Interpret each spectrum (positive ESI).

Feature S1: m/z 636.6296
184.073 : 42 | 250.253 : 120 "C17H32N+" | 252.268 : 70 "C17H34N+" | 264.268 : 1000 "C18H34N+"
278.285 : 23 | 282.279 : 149 | 337.275 : 62 | 339.289 : 62 "C21H39O3+"
356.780 : 47 | 384.775 : 35 | 386.774 : 28 | 400.768 : 44
617.252 : 25 | 618.618 : 66 "C41H80NO2+ (H2O lost)"
[M+H]+ of Cer 18:1;O2/23:0, C41H81NO3 (rule-based lipid annotation). Double-bond positions are not determined. Elutes at 2060 s.

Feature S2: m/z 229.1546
55.054 : 57 "C4H7+ (C7H14N2O3 lost)" | 67.055 : 33 | 69.070 : 140 "C5H9+ (C6H12N2O3 lost)" | 72.973 : 27
83.085 : 34 | 88.076 : 66 "C4H10NO+ (C7H11NO2 lost)" | 95.086 : 51 "C7H11+ (C4H10N2O3 lost)" | 97.065 : 36
100.075 : 1000 "C5H10NO+ (C6H11NO2 lost)" | 108.044 : 93 "C6H6NO+ (C5H15NO2 lost)" | 114.091 : 82 "C6H12NO+ (C5H9NO2 lost)" | 115.075 : 51 "C6H11O2+ (C5H10N2O lost)"
151.039 : 54 | 229.155 : 76 "C11H21N2O3+ precursor"
Best ion formula, uncertain: C11H21N2O3+. Elutes at 2060 s.

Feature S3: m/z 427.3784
57.070 : 66 "C4H9+" | 69.070 : 20 | 71.085 : 139 "C5H11+" | 72.089 : 30
81.070 : 40 "C6H9+" | 121.101 : 118 "C9H13+" | 122.104 : 59 | 139.111 : 243 "C9H15O+"
140.115 : 135 | 149.096 : 24 | 203.105 : 23 | 203.128 : 1000 "C10H19O4+"
203.150 : 21 | 204.131 : 617
Likely formula C26H50O4 ([M+H]+, ion C26H51O4+). Elutes at 2061 s.
Candidates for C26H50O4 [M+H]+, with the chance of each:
  bis (2ethylhexyl) sebacate, CCCCC(CC)COC(=O)CCCCCCCCC(=O)OCC(CC)CCCC, p=30%
  Dioctyl sebacate, CCCCCCCCOC(=O)CCCCCCCCC(=O)OCCCCCCCC, p=18%
  bis(6-methylheptyl) decanedioate, CC(C)CCCCCOC(=O)CCCCCCCCC(=O)OCCCCCC(C)C, p=5%
  bis(2-ethylhexyl) 2-ethyloctanedioate, CCCCC(CC)COC(=O)CCCCCC(CC)C(=O)OCC(CC)CCCC, p=4%
  not listed, p=43%

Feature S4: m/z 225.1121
43.018 : 21 | 53.038 : 15 | 55.018 : 1000 "C3H3O+ (C9H14O3 lost)" | 57.070 : 30
69.070 : 27 | 79.054 : 143 "C6H7+ (C6H10O4 lost)" | 81.070 : 373 "C6H9+ (C6H8O4 lost)" | 95.049 : 16
95.085 : 25 | 105.033 : 233 "C7H5O+ (C5H12O3 lost)" | 105.070 : 20 | 109.101 : 16
147.044 : 23 | 209.011 : 27
The ion is C12H17O4+. Elutes at 2061 s.

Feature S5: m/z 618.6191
250.252 : 144 "C17H32N+" | 252.268 : 99 "C17H34N+" | 264.268 : 1000 "C18H34N+" | 278.283 : 31
282.279 : 159 "C18H36NO+" | 358.777 : 61 | 386.772 : 132 | 401.762 : 51
410.772 : 26 | 428.820 : 53 | 443.811 : 27 | 470.864 : 43
600.603 : 22 | 618.620 : 42 "C41H80NO2+ precursor"
ceramide; Cer 18:1;O2/23:0; C41H81NO3; [M+H-H2O]+. Elutes at 2062 s.

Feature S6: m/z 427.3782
71.085 : 177 "C5H11+" | 73.047 : 264 | 91.057 : 166 | 139.111 : 142 "C9H15O+"
149.045 : 211 | 163.111 : 155 "C11H15O+" | 165.091 : 1000 "C10H13O2+" | 185.117 : 249 "C10H17O3+"
186.120 : 285 | 191.107 : 140 | 203.127 : 317 "C10H19O4+" | 204.131 : 318
341.018 : 164 | 359.028 : 269
Likely formula C26H50O4 ([M+H]+, ion C26H51O4+). Elutes at 2062 s.
Candidates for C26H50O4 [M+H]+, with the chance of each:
  Dioctyl sebacate, CCCCCCCCOC(=O)CCCCCCCCC(=O)OCCCCCCCC, p=25%
  bis (2ethylhexyl) sebacate, CCCCC(CC)COC(=O)CCCCCCCCC(=O)OCC(CC)CCCC, p=22%
  bis(6-methylheptyl) decanedioate, CC(C)CCCCCOC(=O)CCCCCCCCC(=O)OCCCCCC(C)C, p=4%
  not listed, p=49%

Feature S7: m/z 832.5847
86.096 : 196 "C5H12N+" | 146.982 : 342 "C2H5NaO4P+" | 166.082 : 29 | 184.073 : 1000
275.938 : 32 | 355.071 : 41 | 507.905 : 43 | 627.534 : 47 "C41H71O4+"
649.518 : 752 "C43H69O4+ (C3H15NNaO4P lost)" | 773.512 : 148 | 802.447 : 33 | 832.584 : 90 "C46H84NNaO8P+ precursor"
The ion is C46H84NNaO8P+. Class: Glycerophospholipids. Elutes at 2064 s.

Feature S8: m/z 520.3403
86.096 : 69 "C5H12N+" | 102.127 : 141 "C6H16N+" | 104.107 : 508 "C5H14NO+" | 159.065 : 57 "C7H11O4+"
184.073 : 1000 "C5H15NO4P+" | 299.062 : 37 | 520.340 : 102 "C26H51NO7P+ precursor"
Fragments are those of a lysophosphatidylcholine. Mass fits LPC 18:2, C26H50NO7P, as [M+H]+. Elutes at 2064 s.

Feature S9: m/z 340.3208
57.070 : 53 "C4H9+" | 59.052 : 18 | 71.085 : 38 "C5H11+" | 88.039 : 421 "C3H6NO2+"
89.870 : 17 | 95.085 : 20 "C7H11+" | 109.101 : 25 "C8H13+" | 120.058 : 19
210.149 : 23 | 267.194 : 17 | 340.320 : 1000 "C21H42NO2+ precursor"
The ion is C21H42NO2+. Elutes at 2065 s.

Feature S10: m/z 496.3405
60.081 : 13 | 86.096 : 54 "C5H12N+" | 104.107 : 611 "C5H14NO+" | 125.000 : 16
184.073 : 1000 "C5H15NO4P+" | 258.110 : 20 | 313.274 : 24 | 317.664 : 11
327.079 : 13 | 384.144 : 34 | 440.208 : 45 | 478.332 : 33
496.341 : 115 "C24H51NO7P+ precursor"
Lipid: LPC 16:0 (C24H50NO7P, [M+H]+). Elutes at 2066 s.

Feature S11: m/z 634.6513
97.101 : 50 "C7H13+" | 268.300 : 1000 "C18H38N+" | 286.310 : 146 "C18H40NO+" | 356.779 : 51
366.373 : 43 "C24H48NO+" | 384.775 : 95 | 399.762 : 37 | 426.822 : 80
441.814 : 30 | 468.868 : 49 | 510.917 : 46 | 552.961 : 36
616.638 : 252 "C42H82NO+ (H2O lost)" | 634.649 : 73 "C42H84NO2+ precursor"
Likely formula C42H83NO2 ([M+H]+, ion C42H84NO2+). Elutes at 2066 s.
Candidates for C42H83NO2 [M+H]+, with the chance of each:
  N-[(2S,3R)-3-hydroxyoctadecan-2-yl]tetracos-15-enamide, CCCCCCCCC=CCCCCCCCCCCCCCC(=O)NC(C)C(O)CCCCCCCCCCCCCCC, p=30%
  CCCCCCCCC=CCCCCCCCCCCCCCC(=O)NCCCCCCCCCCCCCCCCCCO (in silico), p=3%
  not listed, p=67%

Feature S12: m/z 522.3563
104.107 : 730 "C5H14NO+" | 120.851 : 42 | 184.073 : 1000 "C5H15NO4P+" | 239.113 : 46
367.767 : 41 | 488.340 : 55 | 522.352 : 182 "C26H53NO7P+ precursor"
LPC 18:1, C26H52NO7P, [M+H]+; lysophosphatidylcholine by its class-specific fragments. Double-bond position and branching are not determined. Elutes at 2066 s.

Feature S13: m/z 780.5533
81.070 : 16 | 86.096 : 189 "C5H12N+" | 95.086 : 30 | 124.999 : 22
146.982 : 515 "C2H5NaO4P+" | 184.073 : 1000 | 249.215 : 14 | 263.235 : 13
465.234 : 16 | 575.502 : 190 "C37H67O4+" | 597.485 : 601 | 721.476 : 190 "C39H71NaO8P+ (C3H9N lost)"
780.551 : 119 "C42H80NNaO8P+ precursor"
The ion is C42H80NNaO8P+. Elutes at 2068 s.

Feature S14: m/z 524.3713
86.096 : 46 "C5H12N+" | 88.910 : 25 | 104.107 : 715 "C5H14NO+" | 162.906 : 22
184.073 : 1000 "C5H15NO4P+" | 241.749 : 27 | 341.305 : 34 | 506.363 : 51
524.371 : 162 "C26H55NO7P+ precursor"
Level 3: LPC 18:0 | C26H54NO7P | [M+H]+. Elutes at 2069 s.

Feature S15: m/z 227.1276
55.018 : 85 "C3H3O+ (C9H16O3 lost)" | 55.054 : 1000 "C4H7+ (C8H12O4 lost)" | 57.070 : 40 | 69.070 : 50 "C5H9+ (C7H10O4 lost)"
73.028 : 257 "C3H5O2+ (C9H14O2 lost)" | 79.054 : 30 | 81.070 : 39 | 83.085 : 464 "C6H11+ (C6H8O4 lost)"
93.069 : 31 | 95.085 : 37 | 97.101 : 30 | 100.112 : 88
121.101 : 35 | 135.116 : 28
The ion is C12H19O4+. Elutes at 2070 s.

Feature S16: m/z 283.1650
55.018 : 128 "C3H3O+" | 55.054 : 11 | 57.070 : 19 | 69.070 : 15
86.060 : 11 | 88.075 : 559 "C4H10NO+ (C10H13NO3 lost)" | 95.085 : 14 | 97.101 : 14
142.086 : 1000 "C7H12NO2+ (C7H11NO2 lost)"
Best ion formula, uncertain: C14H23N2O4+. Elutes at 2071 s.

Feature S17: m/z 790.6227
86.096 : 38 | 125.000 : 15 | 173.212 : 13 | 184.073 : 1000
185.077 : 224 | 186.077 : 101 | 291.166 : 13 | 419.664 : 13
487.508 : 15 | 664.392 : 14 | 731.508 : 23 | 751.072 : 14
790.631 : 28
No confident match or formula. Elutes at 2071 s.

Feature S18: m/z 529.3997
86.096 : 48 "C5H12N+" | 102.127 : 99 "C6H16N+" | 104.107 : 755 "C5H14NO+" | 152.097 : 25
163.159 : 28 | 184.073 : 1000 "C9H12O4+•" | 392.439 : 27 | 396.964 : 25
511.388 : 65 "C32H51N2O3+ (H2O lost)" | 529.400 : 122 "C32H53N2O4+ precursor"
The ion is best explained as C32H53N2O4+. Elutes at 2072 s.

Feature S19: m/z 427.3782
57.070 : 96 "C4H9+" | 69.070 : 37 | 71.086 : 235 "C5H11+" | 72.089 : 50
81.070 : 61 "C6H9+" | 121.101 : 198 "C9H13+" | 122.104 : 91 | 139.112 : 450 "C9H15O+"
140.115 : 242 | 149.096 : 47 "C10H13O+" | 185.117 : 719 "C10H17O3+" | 186.121 : 463
203.128 : 1000 "C10H19O4+" | 204.131 : 677
Likely formula C26H50O4 ([M+H]+, ion C26H51O4+). Class: Fatty Acyls. Elutes at 2073 s.
Candidates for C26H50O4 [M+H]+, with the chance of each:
  bis (2ethylhexyl) sebacate, CCCCC(CC)COC(=O)CCCCCCCCC(=O)OCC(CC)CCCC, p=10%
  Dioctyl sebacate, CCCCCCCCOC(=O)CCCCCCCCC(=O)OCCCCCCCC, p=10%
  bis(6-methylheptyl) decanedioate, CC(C)CCCCCOC(=O)CCCCCCCCC(=O)OCCCCCC(C)C, p=3%
  not listed, p=77%

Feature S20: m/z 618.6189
250.252 : 152 "C17H32N+" | 252.269 : 98 | 264.268 : 1000 "C18H34N+" | 268.264 : 33
278.285 : 47 | 282.279 : 140 "C18H36NO+" | 358.777 : 134 | 386.772 : 232
401.760 : 72 | 410.777 : 41 | 428.820 : 142 | 443.809 : 31
470.867 : 80 | 618.620 : 40 "C41H80NO2+ precursor"
[M+H-H2O]+ of Cer 18:1;O2/23:0, C41H81NO3 (rule-based lipid annotation). Elutes at 2074 s.

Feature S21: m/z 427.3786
71.085 : 219 "C5H11+" | 73.047 : 295 | 91.057 : 205 | 139.112 : 201 "C9H15O+"
140.115 : 204 | 149.045 : 207 | 163.112 : 162 "C11H15O+" | 165.091 : 1000 "C10H13O2+"
167.056 : 176 | 185.117 : 306 "C10H17O3+" | 186.120 : 292 | 203.128 : 415 "C10H19O4+"
204.131 : 336 | 359.029 : 285
Likely formula C26H50O4 ([M+H]+, ion C26H51O4+). Elutes at 2074 s.
Candidates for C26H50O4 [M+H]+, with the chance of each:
  Dioctyl sebacate, CCCCCCCCOC(=O)CCCCCCCCC(=O)OCCCCCCCC, p=25%
  bis (2ethylhexyl) sebacate, CCCCC(CC)COC(=O)CCCCCCCCC(=O)OCC(CC)CCCC, p=22%
  bis(6-methylheptyl) decanedioate, CC(C)CCCCCOC(=O)CCCCCCCCC(=O)OCCCCCC(C)C, p=4%
  not listed, p=49%

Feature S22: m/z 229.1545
55.054 : 89 "C4H7+ (C7H14N2O3 lost)" | 57.070 : 50 "C4H9+ (C7H12N2O3 lost)" | 69.070 : 184 "C5H9+ (C6H12N2O3 lost)" | 88.075 : 74 "C4H10NO+ (C7H11NO2 lost)"
95.085 : 89 "C7H11+ (C4H10N2O3 lost)" | 100.075 : 1000 "C5H10NO+ (C6H11NO2 lost)" | 103.075 : 37 | 108.044 : 106 "C6H6NO+ (C5H15NO2 lost)"
114.091 : 138 "C6H12NO+ (C5H9NO2 lost)" | 115.075 : 73 "C6H11O2+ (C5H10N2O lost)" | 151.038 : 84 | 229.154 : 69 "C11H21N2O3+ precursor"
Best ion formula, uncertain: C11H21N2O3+. Elutes at 2076 s.

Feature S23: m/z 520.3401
102.127 : 165 "C6H16N+" | 104.106 : 616 "C5H14NO+" | 159.065 : 47 "C7H11O4+" | 179.221 : 43
184.073 : 1000 "C5H15NO4P+" | 235.995 : 42 | 520.340 : 148 "C26H51NO7P+ precursor"
[M+H]+ of LPC 18:2, C26H50NO7P (rule-based lipid annotation). Elutes at 2077 s.

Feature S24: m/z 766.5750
86.097 : 51 "C5H12N+" | 184.073 : 1000 "C5H15NO4P+" | 185.077 : 116 | 332.114 : 42
450.275 : 43 "C25H41NO4P+" | 467.949 : 45 | 642.515 : 40 | 718.759 : 46
[M+H]+ of PC O-36:5, C44H80NO7P (rule-based lipid annotation). Elutes at 2077 s.

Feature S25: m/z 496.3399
60.081 : 18 | 62.082 : 14 | 63.085 : 14 | 86.096 : 48 "C5H12N+"
104.107 : 699 "C5H14NO+" | 125.000 : 17 | 141.883 : 14 | 184.073 : 1000 "C5H15NO4P+"
298.194 : 14 | 313.277 : 19 | 384.145 : 44 | 440.210 : 50
478.328 : 44 "C24H49NO6P+ (H2O lost)" | 496.343 : 100 "C24H51NO7P+ precursor"
Lipid: LPC 16:0 (C24H50NO7P, [M+H]+). Elutes at 2078 s.

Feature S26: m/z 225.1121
43.018 : 22 | 55.018 : 1000 "C3H3O+ (C9H14O3 lost)" | 57.070 : 63 "C4H9+ (C8H8O4 lost)" | 69.070 : 21
73.029 : 21 | 79.054 : 140 "C6H7+ (C6H10O4 lost)" | 81.070 : 346 "C6H9+ (C6H8O4 lost)" | 95.085 : 31
97.064 : 24 | 105.033 : 383 "C7H5O+ (C5H12O3 lost)" | 109.100 : 23 | 147.043 : 41 "C9H7O2+ (C3H10O2 lost)"
209.011 : 22
The ion is C12H17O4+. Elutes at 2079 s.

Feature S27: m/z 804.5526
86.096 : 182 "C5H12N+" | 146.981 : 483 "C2H5NaO4P+" | 182.785 : 49 | 184.073 : 586
185.074 : 57 | 313.276 : 81 | 427.251 : 122 | 599.503 : 115 "C39H67O4+"
621.485 : 1000 | 745.477 : 214 "C41H71NaO8P+ (C3H9N lost)" | 804.547 : 157 "C44H80NNaO8P+ precursor"
Likely formula C44H80NO8P ([M+Na]+, ion C44H80NNaO8P+). Elutes at 2079 s.

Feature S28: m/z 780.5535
81.070 : 32 | 86.096 : 250 "C5H12N+" | 95.085 : 23 | 124.999 : 19
136.869 : 17 | 146.982 : 635 "C2H5NaO4P+" | 184.073 : 1000 | 465.235 : 36
529.235 : 18 | 575.504 : 206 | 597.485 : 582 | 721.478 : 197 "C39H71NaO8P+ (C3H9N lost)"
765.378 : 17 | 780.551 : 145 "C42H80NNaO8P+ precursor"
The ion is C42H80NNaO8P+. Elutes at 2080 s.

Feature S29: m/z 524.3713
78.037 : 24 | 86.096 : 53 "C5H12N+" | 87.863 : 32 | 98.984 : 26
104.107 : 688 "C5H14NO+" | 181.140 : 25 | 184.073 : 1000 "C5H15NO4P+" | 184.102 : 38
210.895 : 26 | 341.305 : 36 | 370.963 : 30 | 506.363 : 62
524.373 : 174 "C26H55NO7P+ precursor"
lysophosphatidylcholine; LPC 18:0; C26H54NO7P; [M+H]+. Elutes at 2080 s.

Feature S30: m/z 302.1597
55.018 : 103 "C3H3O+" | 99.044 : 1000 "C5H7O2+" | 102.090 : 36 | 141.091 : 74 "C8H13O2+ (C6H11NO4 lost)"
170.196 : 43 | 213.112 : 94 "C11H17O4+ (C3H7NO2 lost)"
Likely formula C14H20O6 ([M+NH4]+, ion C14H24NO6+). Elutes at 2081 s.

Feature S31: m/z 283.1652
55.018 : 141 "C3H3O+" | 55.054 : 11 | 57.070 : 25 | 69.070 : 16
83.085 : 19 | 88.075 : 553 "C4H10NO+ (C10H13NO3 lost)" | 97.101 : 10 | 142.086 : 1000 "C7H12NO2+ (C7H11NO2 lost)"
Best ion formula, uncertain: C14H23N2O4+. Elutes at 2083 s.

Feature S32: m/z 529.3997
86.096 : 56 "C5H12N+" | 102.127 : 130 "C6H16N+" | 104.107 : 674 "C5H14NO+" | 124.999 : 27
184.073 : 1000 "C9H12O4+•" | 258.109 : 26 | 314.951 : 27 | 511.391 : 65
529.401 : 147 "C32H53N2O4+ precursor"
Precursor ion composition C32H53N2O4+; no structure assigned. Elutes at 2084 s.

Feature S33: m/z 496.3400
86.096 : 58 "C5H12N+" | 104.107 : 596 "C5H14NO+" | 105.110 : 141 | 184.073 : 1000 "C5H15NO4P+"
185.077 : 251 | 192.796 : 55 | 281.055 : 59 | 353.244 : 57 "C17H38O5P+ (C7H13NO2 lost)"
LPC 16:0, C24H50NO7P, [M+H]+; lysophosphatidylcholine by its class-specific fragments. Branching and the place of the chain on the backbone are not determined. Elutes at 2085 s.

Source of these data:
Source: Homo sapiens
MS platform: Orbitrap Eclipse
Material: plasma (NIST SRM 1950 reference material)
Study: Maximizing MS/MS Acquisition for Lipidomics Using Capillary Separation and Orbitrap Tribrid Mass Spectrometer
